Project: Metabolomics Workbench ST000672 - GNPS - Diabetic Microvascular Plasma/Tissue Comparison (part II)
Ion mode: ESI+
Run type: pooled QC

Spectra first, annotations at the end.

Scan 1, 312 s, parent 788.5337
184.073, 6 = C5H15NO4P+; 313.272, 8 = C19H37O3+; 517.463, 2; 597.585, 2; 599.500, 100 = C39H67O4+; 603.533, 9 = C39H71O4+; 771.519, 10 = C42H76O10P+ (loss of NH3); 788.538, 22 = precursor
Scan 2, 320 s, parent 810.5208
339.289, 5 = C21H39O3+; 385.274, 4; 625.518, 61; 669.486, 65 = C38H70O7P+; 695.505, 1; 807.916, 1; 810.513, 100
Scan 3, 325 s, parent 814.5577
184.070, 1; 339.289, 7 = C21H39O3+; 625.516, 100; 629.521, 2; 629.545, 4; 673.499, 3; 797.531, 11 = C44H78O10P+ (loss of NH3)
Scan 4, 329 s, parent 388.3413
57.072, 4; 71.086, 5 = C5H11+; 88.114, 7; 95.085, 2; 100.113, 3; 101.063, 3; 109.114, 2; 111.045, 6; 111.112, 2; 123.121, 2; 129.054, 14 = C6H9O3+; 147.064, 4; 241.181, 5; 249.260, 7; 267.246, 2; 267.269, 35 = C18H35O+; 284.293, 100 = C18H38NO+; 328.081, 8; 344.317, 21 = C20H42NO3+ (loss of C2H4O); 371.231, 16; 371.316, 19 = C22H43O4+ (loss of NH3); 388.342, 40 = precursor
Scan 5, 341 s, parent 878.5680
86.098, 1; 125.000, 2 = C2H6O4P+; 184.073, 19 = C5H15NO4P+; 184.962, 1; 185.168, 1; 550.326, 1 = C30H49NO6P+; 568.338, 2 = C30H51NO7P+; 875.761, 4; 878.563, 100 = precursor
Scan 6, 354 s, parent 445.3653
57.073, 2; 83.088, 2; 107.088, 2; 123.117, 2 = C9H15+; 135.117, 3 = C10H15+; 139.075, 13 = C8H11O2+; 149.132, 2 = C11H17+; 163.147, 3 = C12H19+; 165.090, 4; 177.090, 2; 185.120, 4; 203.122, 3; 219.133, 3; 233.153, 3 = C15H21O2+; 289.291, 7 = C21H37+; 307.299, 10 = C21H39O+; 409.355, 3; 417.375, 7 = C28H49O2+ (loss of CO); 427.357, 11 = C29H47O2+ (loss of H2O); 428.309, 3; 428.387, 9; 445.368, 100 = precursor
Scan 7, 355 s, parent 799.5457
149.023, 5 = C8H5O3+; 167.037, 2; 184.076, 2; 269.226, 2; 279.154, 1; 341.305, 10 = C21H41O3+; 343.244, 1; 361.270, 2; 391.283, 17 = C24H39O4+; 392.287, 14; 495.299, 1; 625.530, 1; 627.531, 100; 647.492, 3; 647.521, 1; 658.519, 1; 658.549, 1; 781.513, 2; 799.554, 56 = precursor
Scan 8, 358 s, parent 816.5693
184.074, 5; 341.305, 4 = C21H41O3+; 627.533, 58 = C41H71O4+; 629.544, 2; 630.547, 2; 631.551, 8 = C37H75O7+; 647.495, 1; 673.518, 7 = C38H74O7P+; 674.521, 13; 675.523, 100 = C41H71O7+; 757.472, 1; 758.559, 4; 799.548, 7 = C44H80O10P+ (loss of NH3)
Scan 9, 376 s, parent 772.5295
173.131, 1; 184.072, 3 = C9H12O4+•; 339.291, 1; 361.272, 1; 383.258, 3; 385.272, 20; 388.260, 11 = C20H39NO4P+; 390.282, 2 = C27H36NO+; 412.266, 1; 508.275, 2; 579.523, 1; 581.538, 1; 623.499, 2; 631.506, 9; 712.443, 1; 713.435, 1; 739.572, 1; 740.599, 1; 754.517, 1 = C45H73NO6P+ (loss of H2O); 755.533, 1; 764.521, 2; 772.523, 100 = precursor
Scan 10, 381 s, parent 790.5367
265.253, 2; 339.290, 4; 354.280, 3; 385.274, 2; 480.308, 1; 605.549, 14 = C39H73O4+; 647.447, 3; 649.515, 100; 651.189, 2; 732.550, 2; 788.013, 2; 790.534, 46 = precursor
Scan 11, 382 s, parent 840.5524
184.073, 8 = C5H15NO4P+; 341.304, 1; 389.304, 1; 655.563, 76 = C43H75O4+; 699.531, 74; 782.566, 75; 840.560, 100 = precursor
Scan 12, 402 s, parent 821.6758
184.073, 15 = C5H15NO4P+; 734.565, 100 = C40H81NO8P+ (loss of C5H13N); 821.668, 4 = precursor
Scan 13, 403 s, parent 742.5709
184.073, 22 = C5H15NO4P+; 341.303, 1; 502.327, 1; 601.517, 11 = C39H69O4+; 627.534, 2 = C41H71O4+; 725.518, 1; 734.568, 10; 735.569, 1; 742.571, 100 = precursor
Scan 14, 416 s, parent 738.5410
184.073, 3 = C5H15NO4P+; 185.075, 1; 186.076, 2 = C8H12NO4+; 203.181, 1 = C15H23+; 269.227, 1 = C20H29+; 280.300, 1 = C19H38N+; 293.281, 1; 361.272, 22 = C23H37O3+; 378.275, 13 = C19H41NO4P+; 484.285, 2 = C25H43NO6P+; 597.520, 8; 623.502, 2; 720.503, 1; 720.537, 1 = C42H75NO6P+ (loss of H2O); 738.545, 100 = precursor
Scan 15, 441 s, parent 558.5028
71.095, 2; 81.072, 1; 123.119, 2; 285.243, 28 = C17H33O3+; 299.257, 3; 313.274, 32 = C19H37O3+; 341.301, 3; 523.350, 1; 523.472, 100 = C33H63O4+ (loss of H2O + NH3); 541.390, 6; 541.463, 2; 541.487, 3; 558.509, 21 = precursor
Scan 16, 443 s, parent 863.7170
184.073, 85 = C5H15NO4P+; 185.076, 10; 762.599, 100 = C42H85NO8P+; 763.601, 4; 764.606, 5
Scan 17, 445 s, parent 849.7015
184.072, 15 = C9H12O4+•; 664.617, 2; 708.601, 2; 762.597, 100 = C42H85NO8P+ (loss of C5H13N); 790.618, 3; 791.620, 16
Scan 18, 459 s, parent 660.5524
121.101, 2; 133.101, 2; 135.116, 2; 161.135, 2; 171.114, 2; 187.146, 1; 199.149, 2; 201.164, 2; 203.179, 5 = C15H23+; 259.242, 2; 267.206, 3; 269.224, 7; 285.218, 4; 287.237, 13 = C20H31O+; 313.277, 5; 339.288, 66 = C21H39O3+; 341.305, 34 = C21H41O3+; 359.262, 6; 361.273, 11 = C23H37O3+; 625.513, 36; 643.531, 37 = C41H71O5+ (loss of NH3); 660.555, 100 = precursor
Scan 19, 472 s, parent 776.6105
184.073, 15 = C5H15NO4P+; 336.317, 1; 385.274, 8; 392.291, 3 = C20H43NO4P+; 591.360, 1; 591.549, 1; 633.566, 2; 634.578, 3 = C40H76NO4+; 635.586, 22; 661.594, 2; 661.621, 2 = C40H86O4P+; 691.526, 1 = C38H76O8P+ (loss of C5H11N); 716.497, 1; 718.578, 1; 774.134, 1; 776.611, 100 = precursor
Scan 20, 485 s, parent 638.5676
245.224, 1; 263.235, 3; 285.281, 2; 291.266, 2; 311.298, 1; 313.272, 5 = C19H37O3+; 337.274, 39 = C21H37O3+; 337.302, 1; 339.288, 12 = C21H39O3+; 341.306, 46 = C21H41O3+; 359.317, 2; 365.307, 6 = C23H41O3+; 365.335, 1; 603.535, 100 = C39H71O4+ (loss of H2O + NH3); 621.538, 8; 638.574, 55 = precursor
Scan 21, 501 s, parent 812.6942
146.982, 1; 184.073, 6; 252.267, 2; 264.269, 20 = C18H34N+; 282.280, 3; 602.611, 2; 607.562, 4 = C39H75O4+; 614.624, 12 = C42H80NO+; 616.633, 1; 627.533, 14; 628.531, 1; 629.547, 12; 632.632, 43 = C42H82NO2+; 650.648, 7 = C42H84NO3+; 671.613, 1; 753.536, 20; 794.685, 100 = C48H92NO7+ (loss of H2O); 812.693, 42 = precursor
Scan 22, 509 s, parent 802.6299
184.074, 7 = C5H15NO4P+; 659.488, 1; 661.610, 58 = C43H81O4+; 661.680, 1; 687.626, 11; 687.665, 1; 717.460, 1; 743.481, 1; 744.616, 1; 749.449, 2; 759.515, 2; 783.572, 1; 802.631, 100 = precursor
Scan 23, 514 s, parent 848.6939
184.072, 3; 471.056, 1; 575.500, 1; 661.600, 1 = C39H81O7+; 662.608, 1; 663.612, 5; 723.343, 3; 723.507, 1; 753.394, 1; 760.574, 1; 761.586, 11 = C44H82NaO8+ (loss of C5H13N); 783.437, 1; 789.480, 1; 789.616, 1; 790.627, 11; 813.489, 1; 845.948, 1; 848.691, 100 = precursor
Scan 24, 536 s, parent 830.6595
184.073, 1; 689.642, 100 = C45H85O4+; 715.645, 1; 723.345, 1; 830.658, 88 = precursor
Scan 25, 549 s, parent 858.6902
184.074, 15 = C5H15NO4P+; 208.001, 1 = C5H7NO6P+; 367.188, 1 = C16H32O7P+; 673.521, 1 = C38H74O7P+; 673.609, 1 = C44H81O4+; 675.524, 1; 762.492, 1; 763.509, 6; 775.528, 3; 775.561, 2; 781.577, 1; 793.559, 6; 798.546, 2; 799.492, 1; 799.534, 1; 823.611, 1; 840.779, 1; 855.934, 1; 858.694, 100 = precursor

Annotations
1 (788.5337): Likely formula C42H75O10P ([M+NH4]+, ion C42H79NO10P+). Class: Glycerophospholipids.
2 (810.5208): [M+H]+ of PS 38:5, C44H76NO10P (rule-based lipid annotation).
3 (814.5577): [M+NH4]+ of PG 38:5, C44H77O10P (rule-based lipid annotation). Sum composition; the individual chains are not resolved.
4 (388.3413): Ion formula C22H46NO4+; adduct and structure open. Class: Fatty Acyls. Estimated probability 0.97.
5 (878.5680): Level 3: PC 44:12 | C52H80NO8P | [M+H]+. Only the total of carbons and double bonds is known.
6 (445.3653): Ion formula C29H49O3+; adduct and structure open.
Ranked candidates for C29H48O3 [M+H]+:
- Messagenin, CC(=O)C1CCC2(CO)CCC3(C)C(CCC4C5(C)CCC(O)C(C)(C)C5CCC43C)C12 16%
- CC(C)CCCC(C)C1CCC2C3CCC4(O)CC5OC(=O)CC5CC4(C)C3CCC12C 6%
- other 78%
7 (799.5457): Likely formula C44H79O10P ([M+H]+, ion C44H80O10P+). Class: Glycerophospholipids.
8 (816.5693): [M+NH4]+ of PG 38:4, C44H79O10P (rule-based lipid annotation). Sum composition; the individual chains are not resolved.
9 (772.5295): Ion formula C45H75NO7P+; adduct and structure open. Class: Glycerophospholipids.
10 (790.5367): PE 40:7, C45H76NO8P, [M+H]+; phosphatidylethanolamine by its class-specific fragments.
11 (840.5524): Formula only (level 4): ion C49H79NO8P+; adduct uncertain.
12 (821.6758): Ion formula C45H94N2O8P+; adduct and structure open. Estimated probability 0.97.
13 (742.5709): ether phosphatidylcholine; PC O-34:3; C42H80NO7P; [M+H]+. Sum composition; the individual chains are not resolved.
14 (738.5410): Ion formula C42H77NO7P+; adduct and structure open. Class: Glycerophospholipids.
15 (558.5028): Ion formula probably C33H68NO5+.
16 (863.7170): Likely formula C48H96NO8P ([M+NH4]+, ion C48H100N2O8P+). Class: Glycerophospholipids.
17 (849.7015): Ion formula C47H98N2O8P+; adduct and structure open.
18 (660.5524): Likely formula C41H70O5 ([M+NH4]+, ion C41H74NO5+). Class: Glycerolipids. Estimated probability 0.96.
19 (776.6105): Level 4: C43H87NO8P+.
20 (638.5676): Lipid: DG 18:0_18:2 (C39H72O5, [M+NH4]+). Chain lengths come from the fragments; sn-positions and double-bond positions are open.
21 (812.6942): Likely formula C48H93NO8 ([M+H]+, ion C48H94NO8+). Class: Sphingolipids.
22 (802.6299): Level 4: C45H89NO8P+.
23 (848.6939): Lipid HexCer 43:1;O2 (C49H95NO8, [M+Na]+); chains and positions are not fixed. This ion alone may not settle the call. Estimated probability 0.91.
24 (830.6595): Ion formula C47H93NO8P+; adduct and structure open. Class: Glycerophospholipids. Estimated probability 0.95.
25 (858.6902): phosphatidylcholine; PC 41:1; C49H96NO8P; [M+H]+.
